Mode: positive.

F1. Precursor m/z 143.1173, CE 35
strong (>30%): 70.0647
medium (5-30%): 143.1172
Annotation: Ion formula C7H15N2O+; adduct and structure open. Confidence 0.98. It comes off at 301 s.
Candidates for C7H14N2O [M+H]+, with the chance of each: N,N-dimethylpyrrolidine-2-carboxamide, CN(C)C(=O)C1CCCN1, p=0.15 | none of these, p=0.85
Annotated peaks: 70.0647 C4H8N+ | 143.1172 C7H15N2O+ precursor

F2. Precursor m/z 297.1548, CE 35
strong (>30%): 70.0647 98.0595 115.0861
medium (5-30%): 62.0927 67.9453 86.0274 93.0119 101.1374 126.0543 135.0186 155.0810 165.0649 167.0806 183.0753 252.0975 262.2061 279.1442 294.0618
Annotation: Ion C13H21N4O4+, likely [M+H]+ of C13H20N4O4; structure open. Confidence 0.95. It comes off at 301 s.
Candidates for C13H20N4O4 [M+H]+, with the chance of each: NC(=O)C1CCCN1C(=O)CNC(=O)C1CCCN1C=O (in silico), p=0.13 | CC(NC(=O)C1CCC(=O)N1)C(=O)N1CCCC1C(N)=O, p=0.04 | none of these, p=0.83
Annotated peaks: 70.0647 C4H8N+ | 98.0595 C5H8NO+ | 115.0861 C5H11N2O+ | 126.0543 C6H8NO2+ | 155.0810 C7H11N2O2+ | 165.0649 C8H9N2O2+ | 167.0806 C8H11N2O2+ | 183.0753 C8H11N2O3+ | 252.0975 C11H14N3O4+ | 279.1442 C13H19N4O3+

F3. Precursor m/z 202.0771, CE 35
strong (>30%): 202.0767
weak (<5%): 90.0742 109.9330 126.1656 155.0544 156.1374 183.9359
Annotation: Not annotated. It comes off at 301 s.

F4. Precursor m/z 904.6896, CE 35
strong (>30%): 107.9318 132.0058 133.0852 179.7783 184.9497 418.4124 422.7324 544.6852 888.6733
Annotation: No annotation. It comes off at 302 s.

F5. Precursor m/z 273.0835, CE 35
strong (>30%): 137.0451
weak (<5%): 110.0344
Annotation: Ion formula C10H9N8O2+; adduct and structure open. Likely class: Imidazopyrimidines. Confidence 0.98. It comes off at 306 s.
Annotated peaks: 137.0451 C5H5N4O+

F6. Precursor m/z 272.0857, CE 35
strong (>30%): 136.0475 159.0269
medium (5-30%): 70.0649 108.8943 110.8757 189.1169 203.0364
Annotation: Unknown. It comes off at 310 s.

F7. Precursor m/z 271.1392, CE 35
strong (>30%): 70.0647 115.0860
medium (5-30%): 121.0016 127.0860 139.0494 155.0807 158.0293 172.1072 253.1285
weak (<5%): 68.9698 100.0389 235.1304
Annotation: Ion C11H19N4O4+, likely [M+H]+ of C11H18N4O4; structure open. Confidence 0.99. It comes off at 312 s.
Candidates for C11H18N4O4 [M+H]+, with the chance of each: CC(=O)NCC(=O)NCC(=O)N1CCCC1C(N)=O (in silico), p=0.19 | none of these, p=0.81
Annotated peaks: 70.0647 C4H8N+ | 115.0860 C5H11N2O+ | 127.0860 C6H11N2O+ | 139.0494 C6H7N2O2+ | 155.0807 C7H11N2O2+ | 172.1072 C7H14N3O2+ | 253.1285 C11H17N4O3+

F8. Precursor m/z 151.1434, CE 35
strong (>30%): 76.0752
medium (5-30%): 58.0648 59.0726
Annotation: Ion formula C6H19N2O2+; adduct and structure open. Likely class: Organonitrogen compounds. Confidence 1.00. It comes off at 312 s.
Annotated peaks: 58.0648 C3H8N+ | 76.0752 C3H10NO+

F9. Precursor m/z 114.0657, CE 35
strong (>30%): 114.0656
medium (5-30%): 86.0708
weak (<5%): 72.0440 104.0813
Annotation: Ion formula C4H8N3O+; adduct and structure open. Possibly formed in the source. Confidence 1.00. It comes off at 314 s.
Annotated peaks: 72.0440 C3H6NO+ | 86.0708 C3H8N3+ | 114.0656 C4H8N3O+ precursor

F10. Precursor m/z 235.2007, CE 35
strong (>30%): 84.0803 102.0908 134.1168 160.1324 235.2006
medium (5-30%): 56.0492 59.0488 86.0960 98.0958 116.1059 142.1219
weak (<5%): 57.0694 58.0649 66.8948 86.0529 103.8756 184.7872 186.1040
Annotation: Ion formula C11H27N2O3+; adduct and structure open. Confidence 1.00. It comes off at 315 s.
Annotated peaks: 56.0492 C3H6N+ | 57.0694 C4H9+ | 59.0488 C3H7O+ | 84.0803 C5H10N+ | 86.0960 C5H12N+ | 98.0958 C6H12N+ | 102.0908 C5H12NO+ | 116.1059 C6H14NO+ | 134.1168 C6H16NO2+ | 142.1219 C8H16NO+ | 160.1324 C8H18NO2+ | 235.2006 C11H27N2O3+ precursor

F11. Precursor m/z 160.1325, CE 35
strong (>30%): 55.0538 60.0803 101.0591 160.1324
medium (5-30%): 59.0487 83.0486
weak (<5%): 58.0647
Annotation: Ion formula C8H18NO2+; adduct and structure open. Possibly formed in the source. Confidence 1.00. Co-elutes with F10, which gives this ion as a fragment: possibly formed in the source. It comes off at 315 s.
Annotated peaks: 55.0538 C4H7+ | 58.0647 C3H8N+ | 59.0487 C3H7O+ | 60.0803 C3H10N+ | 83.0486 C5H7O+ | 101.0591 C5H9O2+ | 160.1324 C8H18NO2+ precursor

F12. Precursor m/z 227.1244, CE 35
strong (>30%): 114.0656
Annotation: Ion formula C8H15N6O2+; adduct and structure open. Confidence 0.99. It comes off at 317 s.
Annotated peaks: 114.0656 C4H8N3O+

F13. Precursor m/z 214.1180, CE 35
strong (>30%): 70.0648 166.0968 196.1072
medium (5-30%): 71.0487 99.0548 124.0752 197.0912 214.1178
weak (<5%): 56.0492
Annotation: Ion C9H16N3O3+, likely [M+H]+ of C9H15N3O3; structure open. Confidence 0.74. It comes off at 320 s.
Annotated peaks: 56.0492 C3H6N+ | 70.0648 C4H8N+ | 71.0487 C4H7O+ | 99.0548 C4H7N2O+ | 124.0752 C7H10NO+ | 166.0968 C8H12N3O+ | 196.1072 C9H14N3O2+ | 197.0912 C9H13N2O3+ | 214.1178 C9H16N3O3+ precursor

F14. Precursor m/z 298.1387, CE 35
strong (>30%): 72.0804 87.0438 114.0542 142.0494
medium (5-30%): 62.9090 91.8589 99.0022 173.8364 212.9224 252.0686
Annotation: Ion formula C13H20N3O5+; adduct and structure open. Confidence 0.97. It comes off at 323 s.
Annotated peaks: 72.0804 C4H10N+ | 87.0438 C4H7O2+ | 114.0542 C5H8NO2+ | 142.0494 C6H8NO3+

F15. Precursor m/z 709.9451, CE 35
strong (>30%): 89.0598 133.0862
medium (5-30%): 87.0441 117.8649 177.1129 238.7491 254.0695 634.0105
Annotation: No annotation. It comes off at 325 s.

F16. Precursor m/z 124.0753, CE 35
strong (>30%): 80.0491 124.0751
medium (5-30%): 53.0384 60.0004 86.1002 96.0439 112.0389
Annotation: Ion formula C7H10NO+; adduct and structure open. Likely class: Pyridines and derivatives. Confidence 1.00. It comes off at 338 s.
Candidates for C7H10NO [M]+, with the chance of each: 2-pyridin-1-ium-1-ylethanol, OCC[n+]1ccccc1, p=0.30 | none of these, p=0.70
Annotated peaks: 53.0384 C4H5+ | 80.0491 C5H6N+ | 96.0439 C5H6NO+ | 124.0751 C7H10NO+ precursor

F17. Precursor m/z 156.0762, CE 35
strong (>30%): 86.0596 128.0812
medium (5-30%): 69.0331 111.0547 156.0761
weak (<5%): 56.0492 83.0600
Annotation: Ion formula C6H10N3O2+; adduct and structure open. Confidence 1.00. It comes off at 342 s.
Annotated peaks: 69.0331 C4H5O+ | 86.0596 C4H8NO+ | 111.0547 C5H7N2O+ | 128.0812 C5H10N3O+ | 156.0761 C6H10N3O2+ precursor

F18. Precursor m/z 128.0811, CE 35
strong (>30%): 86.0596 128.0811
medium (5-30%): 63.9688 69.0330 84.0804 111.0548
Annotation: Ion formula C5H10N3O+; adduct and structure open. Confidence 1.00. It comes off at 343 s.
Annotated peaks: 69.0330 C4H5O+ | 86.0596 C4H8NO+ | 111.0548 C5H7N2O+ | 128.0811 C5H10N3O+ precursor

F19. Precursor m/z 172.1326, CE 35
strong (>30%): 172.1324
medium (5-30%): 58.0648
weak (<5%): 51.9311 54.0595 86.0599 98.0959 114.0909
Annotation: Ion formula C9H18NO2+; adduct and structure open. Confidence 0.99. It comes off at 344 s.
Annotated peaks: 58.0648 C3H8N+ | 86.0599 C4H8NO+ | 98.0959 C6H12N+ | 114.0909 C6H12NO+ | 172.1324 C9H18NO2+ precursor

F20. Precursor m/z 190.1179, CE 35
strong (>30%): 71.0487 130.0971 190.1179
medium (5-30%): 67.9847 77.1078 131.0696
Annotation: Ion C7H16N3O3+, likely [M+H]+ of C7H15N3O3; structure open. Confidence 0.97. It comes off at 346 s.
Candidates for C7H15N3O3 [M+H]+, with the chance of each: COC(=O)C(O)CCCNC(=N)N (in silico), p=0.15 | CC(=O)OC(CO)CCNC(=N)N (in silico), p=0.03 | none of these, p=0.82
Annotated peaks: 71.0487 C4H7O+ | 130.0971 C5H12N3O+ | 131.0696 C6H11O3+ | 190.1179 C7H16N3O3+ precursor

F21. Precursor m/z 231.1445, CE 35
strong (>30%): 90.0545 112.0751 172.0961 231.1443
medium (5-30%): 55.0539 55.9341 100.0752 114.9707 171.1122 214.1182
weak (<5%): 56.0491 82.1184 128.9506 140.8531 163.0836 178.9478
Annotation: Ion C9H19N4O3+, likely [M+H]+ of C9H18N4O3; structure open. Likely class: Carboxylic acids and derivatives. Confidence 0.98. It comes off at 348 s.
Candidates for C9H18N4O3 [M+H]+, with the chance of each: COC(=O)CNC(=O)CCCCN=C(N)N (in silico), p=0.09 | NC(N)=NCCCCC(=O)NCCC(=O)O (in silico), p=0.08 | none of these, p=0.83
Annotated peaks: 55.0539 C4H7+ | 56.0491 C3H6N+ | 90.0545 C3H8NO2+ | 100.0752 C5H10NO+ | 112.0751 C6H10NO+ | 171.1122 C8H15N2O2+ | 172.0961 C8H14NO3+ | 214.1182 C9H16N3O3+ | 231.1443 C9H19N4O3+ precursor

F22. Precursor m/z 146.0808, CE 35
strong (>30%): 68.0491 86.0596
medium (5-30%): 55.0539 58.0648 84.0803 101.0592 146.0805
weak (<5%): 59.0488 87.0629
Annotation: Ion C6H12NO3+, likely [M+H]+ of C6H11NO3; structure open. Confidence 0.99. It comes off at 349 s.
Candidates for C6H11NO3 [M+H]+, with the chance of each: COC(=O)C1CC(O)CN1, p=0.43 | none of these, p=0.57
Annotated peaks: 55.0539 C4H7+ | 58.0648 C3H8N+ | 59.0488 C3H7O+ | 68.0491 C4H6N+ | 84.0803 C5H10N+ | 86.0596 C4H8NO+ | 101.0592 C5H9O2+ | 146.0805 C6H12NO3+ precursor

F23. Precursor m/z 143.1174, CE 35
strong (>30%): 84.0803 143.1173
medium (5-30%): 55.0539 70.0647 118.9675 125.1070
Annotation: Ion C7H15N2O+, likely [M+H]+ of C7H14N2O; structure open. Confidence 0.94. It comes off at 350 s.
Annotated peaks: 55.0539 C4H7+ | 70.0647 C4H8N+ | 84.0803 C5H10N+ | 125.1070 C7H13N2+ | 143.1173 C7H15N2O+ precursor

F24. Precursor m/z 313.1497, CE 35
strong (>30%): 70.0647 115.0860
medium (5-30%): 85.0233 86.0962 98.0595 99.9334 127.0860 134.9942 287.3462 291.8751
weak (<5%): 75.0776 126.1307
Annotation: Ion C13H21N4O5+, likely [M+H]+ of C13H20N4O5; structure open. Confidence 0.90. It comes off at 355 s.
Annotated peaks: 70.0647 C4H8N+ | 86.0962 C5H12N+ | 98.0595 C5H8NO+ | 115.0860 C5H11N2O+ | 127.0860 C6H11N2O+

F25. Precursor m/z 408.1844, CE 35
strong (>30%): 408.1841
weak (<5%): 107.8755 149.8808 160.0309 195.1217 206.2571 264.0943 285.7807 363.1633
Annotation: Unassigned. It comes off at 359 s.

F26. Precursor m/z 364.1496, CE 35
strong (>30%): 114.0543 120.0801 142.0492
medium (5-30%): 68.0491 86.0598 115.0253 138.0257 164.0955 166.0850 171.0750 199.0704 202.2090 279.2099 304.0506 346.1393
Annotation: Ion C17H22N3O6+, likely [M+H]+ of C17H21N3O6; structure open. Confidence 0.94. It comes off at 362 s.
Candidates for C17H21N3O6 [M+H]+, with the chance of each: O=CN1CC(O)CC1C(=O)NCC(=O)NC(Cc1ccccc1)C(=O)O (in silico), p=0.19 | none of these, p=0.81
Annotated peaks: 68.0491 C4H6N+ | 86.0598 C4H8NO+ | 114.0543 C5H8NO2+ | 120.0801 C8H10N+ | 142.0492 C6H8NO3+ | 166.0850 C9H12NO2+ | 171.0750 C7H11N2O3+ | 199.0704 C8H11N2O4+

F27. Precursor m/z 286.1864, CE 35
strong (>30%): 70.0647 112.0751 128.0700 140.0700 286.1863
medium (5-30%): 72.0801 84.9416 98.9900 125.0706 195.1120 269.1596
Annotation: Formula only (level 4): C12H23N5O3, [M+H]+. It comes off at 363 s.
Annotated peaks: 70.0647 C4H8N+ | 72.0801 C4H10N+ | 112.0751 C6H10NO+ | 125.0706 C6H9N2O+ | 128.0700 C6H10NO2+ | 140.0700 C7H10NO2+ | 195.1120 C10H15N2O2+ | 269.1596 C12H21N4O3+ | 286.1863 C12H24N5O3+ precursor

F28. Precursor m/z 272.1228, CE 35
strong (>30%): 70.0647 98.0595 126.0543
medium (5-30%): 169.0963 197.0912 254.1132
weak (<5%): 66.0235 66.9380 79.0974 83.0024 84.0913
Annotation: Ion C11H18N3O5+, likely [M+H]+ of C11H17N3O5; structure open. Likely class: Carboxylic acids and derivatives. Confidence 0.96. It comes off at 364 s.
Candidates for C11H17N3O5 [M+H]+, with the chance of each: CC(NC(=O)C1CCCN1C=O)C(=O)NCC(=O)O (in silico), p=0.21 | none of these, p=0.79
Annotated peaks: 70.0647 C4H8N+ | 98.0595 C5H8NO+ | 126.0543 C6H8NO2+ | 169.0963 C8H13N2O2+ | 197.0912 C9H13N2O3+

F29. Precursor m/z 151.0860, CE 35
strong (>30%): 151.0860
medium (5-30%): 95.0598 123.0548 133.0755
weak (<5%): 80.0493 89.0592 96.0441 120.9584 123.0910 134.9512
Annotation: Ion formula C8H11N2O+; adduct and structure open. Confidence 1.00. It comes off at 367 s.
Annotated peaks: 80.0493 C5H6N+ | 95.0598 C5H7N2+ | 96.0441 C5H6NO+ | 123.0548 C6H7N2O+ | 123.0910 C7H11N2+ | 133.0755 C8H9N2+ | 151.0860 C8H11N2O+ precursor

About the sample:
Source: Homo sapiens
Mass spectrometer: Obitrap ID-X Tribrid
Sample metadata: material: tibial bone; time: 2-10 days (fresh, pre-placement); decomposition stage: Fresh; method: HILIC, positive ESI, metabolomics; clinical group: deceased body donor
Dataset: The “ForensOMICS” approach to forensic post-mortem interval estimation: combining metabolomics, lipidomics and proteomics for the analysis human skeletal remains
